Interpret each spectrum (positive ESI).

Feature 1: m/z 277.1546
136.0758 <100%> (C8H10NO+ loss of C7H11NO2)
120.0811 <71%> (C8H10N+ loss of C7H11NO3)
86.0969 <47%> (C5H12N+ loss of C10H9NO3)
204.1384 <38%> (C13H18NO+ loss of C2H3NO2)
84.0451 <27%> (C4H6NO+ loss of C11H15NO2)
107.0496 <26%> (C7H7O+ loss of C8H14N2O2)
166.0863 <25%> (C9H12NO2+ loss of C6H9NO)
249.1597 <14%> (C14H21N2O2+ loss of CO)
277.1543 <11%> (C15H21N2O3+ (precursor))
171.1122 <9%> (C8H15N2O2+ loss of C7H6O)
What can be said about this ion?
Composition C15H21N2O3+; not identified further. Likely class: Carboxylic acids and derivatives. (p = 1.00). tR 295 s.
Candidates, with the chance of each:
Cyclo(Tyr-Leu), CC(C)CC1NC(=O)C(Cc2ccc(O)cc2)NC1=O as [M+H]+ 0.15
CCC(C)C1NC(=O)C(Cc2ccc(O)cc2)NC1=O as [M+H]+ 0.15
H-Leu-Tyr-OH, CC(C)CC(N)C(=O)NC(Cc1ccc(O)cc1)C(=O)O as [M+H-H2O]+ 0.03
not listed 0.67

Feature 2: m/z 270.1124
224.1070 <100%> (C15H14NO+ loss of CH2O2)
252.1019 <81%> (C16H14NO2+ loss of H2O)
270.1118 <42%> (C16H16NO3+ (precursor))
180.1020 <7%>
56.9848 <4%>
161.0139 <4%>
222.9539 <4%>
126.0973 <4%>
Best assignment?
Ion C16H16NO3+, likely [M+H]+ of C16H15NO3; structure open. (p = 0.84). tR 285 s.
Candidates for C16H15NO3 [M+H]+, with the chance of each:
N-Benzoyl-l-phenylalanine, O=C(NC(Cc1ccccc1)C(=O)O)c1ccccc1 0.17
CC1OC(=O)C2=C1N1CCc3ccccc3C1CC2=O 0.04
not listed 0.79

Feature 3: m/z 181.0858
69.0341 <100%> (C4H5O+ loss of C6H8O2)
67.0549 <17%> (C5H7+ loss of C5H6O3)
107.0859 <16%> (C8H11+ loss of C2H2O3)
135.0804 <14%> (C9H11O+ loss of CH2O2)
163.0750 <12%> (C10H11O2+ loss of H2O)
163.0388 <12%>
139.0387 <10%> (C7H7O3+ loss of C3H6)
95.0493 <9%> (C6H7O+ loss of C4H6O2)
111.0445 <8%> (C6H7O2+ loss of C4H6O)
93.0703 <7%> (C7H9+ loss of C3H4O3)
Best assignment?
Composition C10H13O3+; not identified further. (p = 1.00). tR 274 s.

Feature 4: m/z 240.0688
164.0704 <100%> (C9H10NO2+ loss of C2H4OS)
176.0703 <58%> (C10H10NO2+ loss of CH4OS)
120.0809 <49%> (C8H10N+ loss of C3H4O3S)
83.0132 <28%> (C4H3O2+ loss of C7H11NOS)
131.0159 <28%> (C5H7O2S+ loss of C6H7NO)
212.0735 <18%> (C10H14NO2S+ loss of CO)
194.0806 <18%> (C10H12NO3+ loss of CH2S)
122.0598 <13%> (C7H8NO+ loss of C4H6O2S)
240.0679 <12%> (C11H14NO3S+ (precursor))
110.0603 <9%> (C6H8NO+ loss of C5H6O2S)
Which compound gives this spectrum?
Best ion formula, uncertain: C11H14NO3S+. (p = 0.51). tR 343 s.

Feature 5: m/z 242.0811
196.0757 <100%> (C13H10NO+ loss of CH2O2)
224.0704 <74%> (C14H10NO2+ loss of H2O)
242.0799 <29%> (C14H12NO3+ (precursor))
53.9812 <4%>
145.1137 <4%>
What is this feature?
Ion C14H12NO3+, likely [M+H]+ of C14H11NO3; structure open. (p = 0.97). tR 297 s.
Candidates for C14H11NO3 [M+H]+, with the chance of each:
2-(2-formylanilino)benzoic acid, O=Cc1ccccc1Nc1ccccc1C(=O)O 0.48
2-(10H-phenoxazin-1-yl)acetic acid, O=C(O)Cc1cccc2c1Nc1ccccc1O2 0.03
not listed 0.49

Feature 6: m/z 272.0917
198.0914 <100%> (C13H12NO+ loss of C2H2O3)
244.0967 <84%> (C14H14NO3+ loss of CO)
226.0862 <43%> (C14H12NO2+ loss of CH2O2)
181.0649 <21%> (C13H9O+ loss of C2H5NO3)
80.0501 <6%> (C5H6N+ loss of C10H8O4)
183.0671 <5%>
131.0491 <4%> (C9H7O+ loss of C6H7NO3)
196.0750 <4%>
222.7766 <3%>
244.1253 <3%>
Annotation?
Composition C15H14NO4+; not identified further. Likely class: Carboxylic acids and derivatives. (p = 0.99). tR 307 s.
Candidates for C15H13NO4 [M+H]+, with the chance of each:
O=Cc1ccc2n1C(Cc1ccc(O)cc1)C(=O)OC2 0.12
not listed 0.88

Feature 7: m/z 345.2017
86.0969 <100%> (C5H12N+)
200.1281 <26%> (C10H18NO3+ loss of C6H11NO3)
72.0811 <15%> (C4H10N+)
327.0984 <11%>
115.0387 <9%> (C5H7O3+)
182.1179 <7%> (C10H16NO2+ loss of C6H13NO4)
80.9739 <6%>
229.1560 <6%>
309.0836 <6%>
57.0433 <6%>
What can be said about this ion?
Ion C16H29N2O6+, likely [M+H]+ of C16H28N2O6; structure open. Likely class: Carboxylic acids and derivatives. (p = 0.95). tR 352 s.

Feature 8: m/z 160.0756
160.0757 <100%> (C10H10NO+ (precursor))
132.0807 <31%> (C9H10N+ loss of CO)
113.9641 <19%>
132.0440 <14%> (C8H6NO+ loss of C2H4)
131.9745 <14%>
90.9482 <12%>
142.0646 <8%> (C10H8N+ loss of H2O)
118.0651 <7%> (C8H8N+ loss of C2H2O)
72.0814 <6%>
55.9349 <4%>
What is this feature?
Composition C10H10NO+; not identified further. (p = 1.00). tR 279 s.
Candidates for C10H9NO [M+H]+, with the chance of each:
Indole-3-acetaldehyde, O=CCc1c[nH]c2ccccc12 0.20
not listed 0.80

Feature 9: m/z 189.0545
133.0648 <100%> (C9H9O+ loss of C2O2)
105.0701 <69%> (C8H9+ loss of C3O3)
161.0598 <18%> (C10H9O2+ loss of CO)
189.0536 <12%> (C11H9O3+ (precursor))
168.0555 <4%>
61.0670 <4%>
132.9265 <4%>
103.0548 <3%>
161.0720 <3%>
79.0545 <3%>
Which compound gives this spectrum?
Composition C11H9O3+; not identified further. (p = 1.00). tR 316 s.

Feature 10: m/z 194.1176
166.1226 <100%> (C10H16NO+ loss of CO)
148.1120 <88%> (C10H14N+ loss of CH2O2)
194.1173 <72%> (C11H16NO2+ (precursor))
82.0658 <43%> (C5H8N+ loss of C6H8O2)
85.0652 <31%> (C5H9O+ loss of C6H7NO)
135.0439 <28%> (C8H7O2+ loss of C3H9N)
67.0549 <23%> (C5H7+ loss of C6H9NO2)
120.0811 <23%> (C8H10N+ loss of C3H6O2)
148.0756 <15%> (C9H10NO+ loss of C2H6O)
108.0446 <15%> (C6H6NO+ loss of C5H10O)
What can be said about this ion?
Composition C11H16NO2+; not identified further. (p = 0.99). tR 291 s.

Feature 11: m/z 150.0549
150.0550 <100%> (C8H8NO2+ (precursor))
108.0446 <57%> (C6H6NO+ loss of C2H2O)
105.9634 <11%>
132.1018 <9%>
122.0601 <9%> (C7H8NO+ loss of CO)
94.0654 <7%> (C6H8N+ loss of C2O2)
90.9480 <6%>
88.0762 <5%>
132.0445 <5%> (C8H6NO+ loss of H2O)
140.0709 <4%>
What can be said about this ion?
Composition C8H8NO2+; not identified further. (p = 1.00). tR 355 s.

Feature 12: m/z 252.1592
121.0650 <100%> (C8H9O+ loss of C6H13NO2)
206.1538 <76%> (C13H20NO+ loss of CH2O2)
234.1487 <68%> (C14H20NO2+ loss of H2O)
252.1594 <62%> (C14H22NO3+ (precursor))
136.0755 <15%> (C8H10NO+ loss of C6H12O2)
234.1124 <15%>
104.1074 <10%> (C5H14NO+ loss of C9H8O2)
114.0549 <5%> (C5H8NO2+ loss of C9H14O)
136.0618 <4%>
144.9580 <4%>
Annotation?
Ion C14H22NO3+, likely [M+H]+ of C14H21NO3; structure open. (p = 0.79). tR 288 s.
Candidates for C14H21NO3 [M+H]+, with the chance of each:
N-(5-hydroxypentyl)-2-(4-methoxyphenyl)acetamide, COc1ccc(CC(=O)NCCCCCO)cc1 0.19
CC(C)CC(NCCc1ccc(O)cc1)C(=O)O 0.07
3-(4-hydroxyphenyl)-2-(pentylamino)propanoic acid, CCCCCNC(Cc1ccc(O)cc1)C(=O)O 0.03
not listed 0.71

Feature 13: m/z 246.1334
86.0969 <100%> (C5H12N+ loss of C6H8O5)
144.0657 <67%> (C6H10NO3+ loss of C5H10O2)
98.0606 <35%> (C5H8NO+ loss of C6H12O4)
114.0548 <25%>
132.1016 <20%> (C6H14NO2+ loss of C5H6O3)
115.0390 <18%> (C5H7O3+ loss of C6H13NO2)
162.0757 <18%> (C6H12NO4+ loss of C5H8O)
57.0704 <15%> (C4H9+ loss of C7H11NO5)
87.0444 <14%> (C4H7O2+ loss of C7H13NO3)
182.1172 <14%>
Best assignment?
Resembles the [M+H]+ spectrum of a known compound (CCC=CC(=O)NC(CC(C)C)C(=O)O, m/z 214.1438); the precursor differs by +O2. So [M+H]+ of C11H19NO5. The link is tentative. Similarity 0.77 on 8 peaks. tR 277 s.

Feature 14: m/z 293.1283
275.1181 <100%> (C18H15N2O+ loss of H2O)
181.0759 <66%> (C12H9N2+ loss of C6H8O2)
293.1276 <28%> (C18H17N2O2+ (precursor))
182.0835 <22%> (C12H10N2+•)
149.0231 <22%>
247.1225 <16%> (C17H15N2+ loss of CH2O2)
263.1175 <10%> (C17H15N2O+ loss of CH2O)
232.0988 <9%>
108.1099 <6%>
108.9299 <6%>
Annotation?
Composition C18H17N2O2+; not identified further. (p = 1.00). tR 314 s.

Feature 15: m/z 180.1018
134.0965 <100%> (C9H12N+ loss of CH2O2)
162.0908 <62%> (C10H12NO+ loss of H2O)
180.1017 <46%> (C10H14NO2+ (precursor))
174.9846 <12%>
108.0446 <8%> (C6H6NO+ loss of C4H8O)
144.0807 <6%> (C10H10N+ loss of 2 H2O)
152.1063 <5%> (C9H14NO+ loss of CO)
93.0704 <5%> (C7H9+ loss of C3H5NO2)
105.0703 <5%> (C8H9+ loss of C2H5NO2)
61.0416 <4%>
Annotation?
Ion C10H14NO2+, likely [M+H]+ of C10H13NO2; structure open. (p = 0.92). tR 346 s.

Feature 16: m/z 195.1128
195.1124 <100%> (C10H15N2O2+ (precursor))
177.1024 <40%> (C10H13N2O+ loss of H2O)
149.1073 <34%> (C9H13N2+ loss of CH2O2)
89.0603 <25%>
138.0658 <15%>
177.0736 <10%>
149.0601 <8%> (C9H9O2+ loss of CH6N2)
121.0647 <5%> (C8H9O+ loss of C2H6N2O)
177.0554 <4%>
93.0698 <4%> (C7H9+ loss of C3H6N2O2)
Identity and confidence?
Ion C10H15N2O2+, likely [M+H]+ of C10H14N2O2; structure open. (p = 0.73). tR 312 s.

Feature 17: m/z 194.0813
176.0706 <100%> (C10H10NO2+ loss of H2O)
194.0807 <28%> (C10H12NO3+ (precursor))
120.0811 <25%> (C8H10N+ loss of C2H2O3)
135.0441 <21%> (C8H7O2+ loss of C2H5NO)
148.0755 <17%> (C9H10NO+ loss of CH2O2)
166.0860 <10%> (C9H12NO2+ loss of CO)
58.0657 <8%> (C3H8N+ loss of C7H4O3)
149.0589 <8%>
134.0593 <4%> (C8H8NO+ loss of C2H4O2)
176.1064 <4%>
Annotation?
Ion C10H12NO3+, likely [M+H]+ of C10H11NO3; structure open. (p = 0.86). tR 301 s.

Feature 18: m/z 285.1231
267.1127 <100%> (C16H15N2O2+ loss of H2O)
223.0869 <30%> (C14H11N2O+ loss of C2H6O2)
154.0495 <19%> (C7H8NO3+ loss of C9H9N)
126.0551 <18%> (C6H8NO2+ loss of C10H9NO)
249.1016 <14%> (C16H13N2O+ loss of 2 H2O)
86.0969 <14%>
171.0764 <11%> (C7H11N2O3+ loss of C9H6)
239.1391 <10%>
185.0707 <10%> (C11H9N2O+ loss of C5H8O2)
211.0863 <10%> (C13H11N2O+ loss of C3H6O2)
What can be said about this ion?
Ion C16H17N2O3+, likely [M+H]+ of C16H16N2O3; structure open. Likely class: Harmala alkaloids. (p = 0.98). tR 327 s.
Candidates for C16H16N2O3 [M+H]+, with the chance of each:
Fusarindole D, O=C(CCC(O)CO)c1nccc2c1[nH]c1ccccc12 0.24
Fusarindole E, O=C(c1nccc2c1[nH]c1ccccc12)C(O)CCCO 0.06
O=C(CCCC(O)O)c1nccc2c1[nH]c1ccccc12 (in silico) 0.04
O=C(CCCCO)c1nccc2c1[nH]c1ccc(O)cc12 0.04
not listed 0.62

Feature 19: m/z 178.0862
178.0859 <100%> (C10H12NO2+ (precursor))
160.0757 <60%> (C10H10NO+ loss of H2O)
88.0220 <40%>
140.0338 <18%>
150.0906 <12%> (C9H12NO+ loss of CO)
112.0394 <10%> (C5H6NO2+ loss of C5H6)
132.0805 <5%> (C9H10N+ loss of CH2O2)
79.0755 <5%>
Annotation?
Composition C10H12NO2+; not identified further. (p = 0.99). tR 330 s.

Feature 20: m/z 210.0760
150.0549 <100%> (C8H8NO2+ loss of C2H4O2)
192.0655 <91%> (C10H10NO3+ loss of H2O)
210.0759 <41%> (C10H12NO4+ (precursor))
122.0602 <14%> (C7H8NO+ loss of C3H4O3)
166.0862 <13%> (C9H12NO2+ loss of CO2)
124.0758 <5%> (C7H10NO+ loss of C3H2O3)
164.1265 <4%>
168.0655 <4%>
164.1060 <3%>
150.0908 <3%>
Annotation?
Ion C10H12NO4+, likely [M+H]+ of C10H11NO4; structure open. (p = 0.96). tR 337 s.

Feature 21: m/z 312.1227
177.0544 <100%> (C10H9O3+ loss of C8H9NO)
145.0284 <37%> (C9H5O2+ loss of C9H13NO2)
74.0969 <14%>
97.0045 <3%>
Which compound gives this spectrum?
Composition C18H18NO4+; not identified further. (p = 0.99). tR 356 s.

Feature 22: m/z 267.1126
267.1126 <100%> (C16H15N2O2+ (precursor))
223.0864 <60%> (C14H11N2O+ loss of C2H4O)
211.0872 <19%> (C13H11N2O+ loss of C3H4O)
249.1019 <16%> (C16H13N2O+ loss of H2O)
185.0710 <14%> (C11H9N2O+ loss of C5H6O)
222.1235 <6%>
207.0925 <4%> (C14H11N2+ loss of C2H4O2)
73.0287 <3%> (C3H5O2+ loss of C13H10N2)
206.0843 <2%>
89.0597 <2%>
What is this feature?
Composition C16H15N2O2+; not identified further. (p = 1.00). tR 279 s.

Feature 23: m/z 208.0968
134.0965 <100%> (C9H12N+ loss of C2H2O3)
162.0913 <89%> (C10H12NO+ loss of CH2O2)
180.1382 <17%>
190.0863 <15%> (C11H12NO2+ loss of H2O)
208.0968 <13%> (C11H14NO3+ (precursor))
69.0342 <12%> (C4H5O+ loss of C7H9NO2)
180.1020 <9%> (C10H14NO2+ loss of CO)
108.0447 <9%> (C6H6NO+ loss of C5H8O2)
106.0653 <8%> (C7H8N+ loss of C4H6O3)
121.0649 <7%> (C8H9O+ loss of C3H5NO2)
What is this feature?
Composition C11H14NO3+; not identified further. (p = 0.99). tR 349 s.
Candidates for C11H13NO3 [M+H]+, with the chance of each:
CC(C)C1C(=O)OCc2ccc(C=O)n21 0.25
not listed 0.75

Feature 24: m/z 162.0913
162.0911 <100%> (C10H12NO+ (precursor))
134.0966 <54%> (C9H12N+ loss of CO)
69.0340 <24%> (C4H5O+ loss of C6H7N)
106.0653 <19%> (C7H8N+ loss of C3H4O)
138.9857 <12%>
144.0806 <11%> (C10H10N+ loss of H2O)
116.0705 <8%>
118.0652 <7%> (C8H8N+ loss of C2H4O)
65.0390 <7%> (C5H5+ loss of C5H7NO)
117.0698 <7%> (C9H9+ loss of CH3NO)
Identity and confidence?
Composition C10H12NO+; not identified further. (p = 0.97). tR 346 s.

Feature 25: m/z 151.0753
81.0340 <100%> (C5H5O+ loss of C4H6O)
151.0753 <54%> (C9H11O2+ (precursor))
105.0702 <26%> (C8H9+ loss of CH2O2)
128.0191 <21%>
109.0649 <20%> (C7H9O+ loss of C2H2O)
95.0856 <15%> (C7H11+ loss of C2O2)
100.0246 <13%>
123.0803 <11%> (C8H11O+ loss of CO)
95.0494 <11%> (C6H7O+ loss of C3H4O)
133.0645 <10%> (C9H9O+ loss of H2O)
Best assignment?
Composition C9H11O2+; not identified further. (p = 1.00). tR 266 s.

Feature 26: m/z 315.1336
283.1074 <100%> (C16H15N2O3+ loss of CH4O)
211.0865 <18%> (C13H11N2O+ loss of C4H8O3)
239.0813 <14%> (C14H11N2O2+ loss of C3H8O2)
185.0708 <12%> (C11H9N2O+ loss of C6H10O3)
247.0864 <11%> (C16H11N2O+ loss of CH8O3)
265.0966 <6%> (C16H13N2O2+ loss of CH6O2)
235.0866 <6%> (C15H11N2O+ loss of C2H8O3)
213.0659 <4%> (C12H9N2O2+ loss of C5H10O2)
Identity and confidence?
Ion C17H19N2O4+, likely [M+H]+ of C17H18N2O4; structure open. Likely class: Harmala alkaloids. (p = 0.99). tR 275 s.
Candidates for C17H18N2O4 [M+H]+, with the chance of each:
COC(CC(=O)c1nccc2c1[nH]c1ccccc12)C(O)CO (in silico) 0.18
not listed 0.82

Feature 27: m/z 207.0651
133.0648 <100%> (C9H9O+ loss of C2H2O3)
161.0596 <44%> (C10H9O2+ loss of CH2O2)
105.0702 <31%> (C8H9+ loss of C3H2O4)
189.0544 <29%> (C11H9O3+ loss of H2O)
207.0647 <6%> (C11H11O4+ (precursor))
Identity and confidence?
Composition C11H11O4+; not identified further. (p = 1.00). tR 326 s.

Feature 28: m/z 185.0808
81.0704 <100%> (C6H9+ loss of C3H4O4)
125.0599 <75%> (C7H9O2+ loss of C2H4O2)
79.0546 <21%> (C6H7+ loss of C3H6O4)
107.0489 <9%> (C7H7O+ loss of C2H6O3)
143.0708 <9%> (C7H11O3+ loss of C2H2O)
97.0649 <9%> (C6H9O+ loss of C3H4O3)
117.9801 <5%>
79.0593 <5%>
161.9006 <5%>
108.8507 <4%>
What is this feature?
Ion C9H13O4+, likely [M+H]+ of C9H12O4; structure open. (p = 0.88). tR 280 s.
Candidates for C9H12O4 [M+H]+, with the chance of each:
COC(=O)C1CCC2CC1C(=O)O2 0.07
methyl 2-oxo-2-(2-oxocyclohexyl)acetate, COC(=O)C(=O)C1CCCCC1=O 0.04
(3-oxo-2-oxabicyclo[2.2.2]octan-6-yl) acetate, CC(=O)OC1CC2CCC1OC2=O 0.04
(7-oxo-6-oxabicyclo[3.2.1]octan-4-yl) acetate, CC(=O)OC1CCC2CC1OC2=O 0.04
not listed 0.81

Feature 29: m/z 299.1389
267.1125 <100%> (C16H15N2O2+ loss of CH4O)
223.0869 <32%> (C14H11N2O+ loss of C3H8O2)
249.1014 <12%>
211.0865 <9%> (C13H11N2O+ loss of C4H8O2)
185.0708 <7%> (C11H9N2O+ loss of C6H10O2)
283.0311 <7%>
285.0269 <5%>
207.0913 <3%>
267.0791 <3%>
253.1939 <2%>
Best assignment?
Ion C17H19N2O3+, likely [M+H]+ of C17H18N2O3; structure open. Likely class: Harmala alkaloids. (p = 0.98). tR 308 s.

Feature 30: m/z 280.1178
144.0655 <100%> (C6H10NO3+ loss of C8H8O2)
98.0604 <43%> (C5H8NO+ loss of C9H10O4)
91.0546 <28%> (C7H7+ loss of C7H11NO5)
120.0810 <28%> (C8H10N+ loss of C6H8O5)
262.1796 <24%>
216.1020 <17%> (C13H14NO2+ loss of CH2O2 + H2O)
116.0706 <12%> (C5H10NO2+ loss of C9H8O3)
162.0762 <9%> (C6H12NO4+ loss of C8H6O)
166.0864 <6%> (C9H12NO2+ loss of C5H6O3)
262.1071 <5%> (C14H16NO4+ loss of H2O)
Identity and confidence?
Ion C14H18NO5+, likely [M+H]+ of C14H17NO5; structure open. Likely class: Carboxylic acids and derivatives. (p = 0.98). tR 342 s.
Candidates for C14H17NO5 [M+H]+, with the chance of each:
2-[(2-phenylacetyl)amino]hexanedioic acid, O=C(O)CCCC(NC(=O)Cc1ccccc1)C(=O)O 0.17
5-[[(1S)-1-carboxy-2-phenylethyl]amino]-5-oxopentanoic acid, O=C(O)CCCC(=O)NC(Cc1ccccc1)C(=O)O 0.03
not listed 0.80

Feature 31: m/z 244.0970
198.0911 <100%> (C13H12NO+ loss of CH2O2)
244.0964 <85%> (C14H14NO3+ (precursor))
181.0648 <11%> (C13H9O+ loss of CH5NO2)
181.0855 <10%>
97.0285 <7%> (C5H5O2+ loss of C9H9NO)
196.0751 <6%> (C13H10NO+ loss of CH4O2)
80.0495 <6%> (C5H6N+ loss of C9H8O3)
95.0495 <5%> (C6H7O+ loss of C8H7NO2)
55.9101 <4%>
61.9679 <4%>
Annotation?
Composition C14H14NO3+; not identified further. (p = 1.00). tR 289 s.

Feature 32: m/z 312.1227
177.0546 <100%> (C10H9O3+ loss of C8H9NO)
145.0283 <50%> (C9H5O2+ loss of C9H13NO2)
74.0970 <13%>
117.0337 <5%> (C8H5O+ loss of C10H13NO3)
149.0597 <3%>
207.8560 <2%>
279.3391 <2%>
104.0420 <2%>
246.0092 <2%>
65.0720 <2%>
Best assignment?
Composition C18H18NO4+; not identified further. (p = 1.00). tR 326 s.

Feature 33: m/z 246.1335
86.0969 <100%> (C5H12N+ loss of C6H8O5)
114.0552 <44%> (C5H8NO2+ loss of C6H12O3)
182.1173 <27%> (C10H16NO2+ loss of CH2O2 + H2O)
115.0391 <25%> (C5H7O3+ loss of C6H13NO2)
132.1022 <21%> (C6H14NO2+ loss of C5H6O3)
87.0444 <14%> (C4H7O2+ loss of C7H13NO3)
70.0656 <10%>
120.0810 <10%>
200.0706 <8%>
69.0705 <8%> (C5H9+ loss of C6H11NO5)
What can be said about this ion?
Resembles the [M+H]+ spectrum of 2-(3-carboxypropanoylamino)-3-methylpentanoic acid (CCC(C)C(NC(=O)CCC(=O)O)C(=O)O, m/z 232.1179); the precursor differs by +CH2. Formula C11H19NO5, [M+H]+. The formula is firmer than the structure. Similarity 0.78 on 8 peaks. tR 345 s.

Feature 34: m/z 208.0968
120.0810 <100%> (C8H10N+ phenylalanine immonium)
208.0962 <21%> (C11H14NO3+ (precursor))
166.0865 <20%> (C9H12NO2+ loss of C2H2O)
162.0909 <8%> (C10H12NO+ loss of CH2O2)
149.0593 <4%> (C9H9O2+ loss of C2H5NO)
Best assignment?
Best structure, with high confidence: N-acetylphenylalanine, CC(=O)NC(Cc1ccccc1)C(=O)O (C11H13NO3, [M+H]+). (p = 0.92). tR 307 s.
Candidates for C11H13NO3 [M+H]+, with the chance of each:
N-acetylphenylalanine, CC(=O)NC(Cc1ccccc1)C(=O)O 0.92
not listed 0.08

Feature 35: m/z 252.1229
121.0650 <100%> (C8H9O+ loss of C5H9NO3)
206.1535 <22%>
234.1485 <14%>
234.1115 <12%>
136.0759 <6%> (C8H10NO+ loss of C5H8O3)
104.1068 <3%>
223.1071 <3%>
136.0630 <3%>
114.0554 <3%>
Annotation?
Composition C13H18NO4+; not identified further. (p = 1.00). tR 291 s.

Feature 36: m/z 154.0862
136.0757 <100%> (C8H10NO+ loss of H2O)
154.0861 <18%> (C8H12NO2+ (precursor))
80.0500 <16%> (C5H6N+ loss of C3H6O2)
136.0392 <8%>
108.0811 <6%> (C7H10N+ loss of CH2O2)
57.0343 <2%>
Annotation?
Ion C8H12NO2+, likely [M+H]+ of C8H11NO2; structure open. (p = 0.82). tR 270 s.
Candidates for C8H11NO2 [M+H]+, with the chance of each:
1-[5-(hydroxymethyl)-1H-pyrrol-2-yl]propan-1-one, CCC(=O)c1ccc(CO)[nH]1 0.07
4-(1H-pyrrol-2-yl)butanoic acid, O=C(O)CCCc1ccc[nH]1 0.04
not listed 0.89

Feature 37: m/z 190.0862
162.0911 <100%> (C10H12NO+ loss of CO)
134.0965 <80%> (C9H12N+ loss of C2O2)
190.0853 <55%> (C11H12NO2+ (precursor))
173.0598 <23%> (C11H9O2+ loss of NH3)
69.0341 <20%> (C4H5O+ loss of C7H7NO)
120.0810 <16%> (C8H10N+ loss of C3H2O2)
106.0656 <11%> (C7H8N+ loss of C4H4O2)
117.0701 <8%> (C9H9+ loss of C2H3NO2)
169.0515 <6%>
68.0651 <6%>
Annotation?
Composition C11H12NO2+; not identified further. (p = 1.00). tR 346 s.

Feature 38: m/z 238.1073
164.1070 <100%> (C10H14NO+ loss of C2H2O3)
122.0601 <41%> (C7H8NO+ loss of C5H8O3)
120.0807 <28%> (C8H10N+ loss of C4H6O4)
146.0963 <22%> (C10H12N+ loss of C2H4O4)
192.1024 <21%> (C11H14NO2+ loss of CH2O2)
82.0656 <20%> (C5H8N+ loss of C7H8O4)
94.0654 <19%> (C6H8N+ loss of C6H8O4)
148.1116 <17%> (C10H14N+ loss of C2H2O4)
85.0651 <17%> (C5H9O+ loss of C7H7NO3)
136.1119 <13%> (C9H14N+ loss of C3H2O4)
Which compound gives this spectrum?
Ion C12H16NO4+, likely [M+H]+ of C12H15NO4; structure open. (p = 0.77). tR 267 s.

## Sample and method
Source: Botrytis cinerea
MS platform: Q Exactive HF
Study design: Native metabolomics of exometabolomes from Bacillus subtilis, Botrytis cinerea and their co-culture, probed with Bacillus extracellular matrix proteins. The design compares the co-culture with each monoculture to study antagonism.
This injection: method: native metabolomics, Q Exactive HF; treatment: monoculture
Data set: 20220712- Native metabolomics
Keywords: Interaction, soil, antagonism
Accession: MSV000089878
